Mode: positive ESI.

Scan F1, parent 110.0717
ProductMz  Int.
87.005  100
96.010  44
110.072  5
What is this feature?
No confident match or formula. tR 2091 s.

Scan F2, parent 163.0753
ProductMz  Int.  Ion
105.034  100  C7H5O+ loss of C3H6O
163.075  37  C10H11O2+ precursor
95.050  7  C6H7O+ loss of C4H4O
112.967  5
92.011  4
What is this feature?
Likely formula C10H10O2 ([M+H]+, ion C10H11O2+). (p = 0.98). tR 2074 s.
Chance of each structure for C10H10O2 [M+H]+: 43% Benzoylacetone, CC(=O)CC(=O)c1ccccc1; 16% Allyl benzoate, C=CCOC(=O)c1ccccc1; 11% 1-(7-methoxycyclohepta-1,3,4,6-tetraen-1-yl)ethanone, COC1=CC=C=CC=C1C(C)=O; 30% something else

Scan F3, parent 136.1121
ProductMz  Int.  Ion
136.112  100  C9H14N+ precursor
91.055  8  C7H7+ loss of C2H7N
121.088  5  C8H11N+•
55.080  3
What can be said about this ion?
Composition C9H14N+; not identified further. (p = 1.00). tR 2080 s.

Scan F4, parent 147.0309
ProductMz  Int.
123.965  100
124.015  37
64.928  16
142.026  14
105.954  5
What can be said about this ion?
Unassigned. tR 2116 s.

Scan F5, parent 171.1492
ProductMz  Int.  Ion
171.149  100  C9H19N2O+ precursor
89.072  58  C3H9N2O+ loss of C6H10
72.045  47  C3H6NO+ loss of C6H13N
69.071  20  C5H9+
83.086  11  C6H11+ loss of C3H8N2O
55.055  11  C4H7+
107.086  7  C8H11+ loss of CH8N2O
112.096  6
147.929  6
61.989  5
51.981  4
Annotation?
Likely formula C9H18N2O ([M+H]+, ion C9H19N2O+). (p = 0.90). tR 2128 s.
Chance of each structure for C9H18N2O [M+H]+: 49% 3-Cyclohexyl-1,1-dimethylurea, CN(C)C(=O)NC1CCCCC1; 51% something else

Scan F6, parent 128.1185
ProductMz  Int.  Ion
111.092  100  C6H11N2+ loss of NH3
86.036  63
70.066  24  C4H8N+ loss of C2H6N2
128.118  22  C6H14N3+ precursor
85.007  18
100.087  10  C4H10N3+ loss of C2H4
86.061  10
85.077  9  C4H9N2+ loss of C2H5N
94.012  7
92.014  7
83.061  7  C4H7N2+ loss of C2H7N
58.066  5  C3H8N+ loss of C3H6N2
83.050  4
55.055  4  C4H7+ loss of C2H7N3
Which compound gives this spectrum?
Composition C6H14N3+; not identified further. (p = 0.99). tR 2060 s.
Chance of each structure for C6H13N3 [M+H]+: 12% 3-(3-aminopropylamino)propanenitrile, N#CCCNCCCN; 4% (2-methyl-1,4,5,6-tetrahydropyrimidin-6-yl)methanamine, CC1=NCCC(CN)N1; 84% something else

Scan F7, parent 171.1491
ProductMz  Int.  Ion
171.149  100  C9H19N2O+ precursor
89.072  61  C3H9N2O+ loss of C6H10
72.045  59  C3H6NO+ loss of C6H13N
69.071  26  C5H9+
83.086  25  C6H11+ loss of C3H8N2O
55.055  15  C4H7+
Which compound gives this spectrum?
Likely formula C9H18N2O ([M+H]+, ion C9H19N2O+). (p = 0.96). tR 2140 s.
Chance of each structure for C9H18N2O [M+H]+: 42% 3-Cyclohexyl-1,1-dimethylurea, CN(C)C(=O)NC1CCCCC1; 58% something else

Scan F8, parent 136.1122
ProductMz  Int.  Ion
136.112  100  C9H14N+ precursor
91.055  10  C7H7+ loss of C2H7N
121.089  4  C8H11N+•
75.942  3
What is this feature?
Composition C9H14N+; not identified further. (p = 1.00). tR 2030 s.

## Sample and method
Mass spectrometer: Q Exactive
Study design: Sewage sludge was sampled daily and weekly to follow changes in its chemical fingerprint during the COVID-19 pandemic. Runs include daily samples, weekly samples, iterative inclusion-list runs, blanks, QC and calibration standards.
Run type: pooled QC
Method: iterative inclusion list acquisition
Project: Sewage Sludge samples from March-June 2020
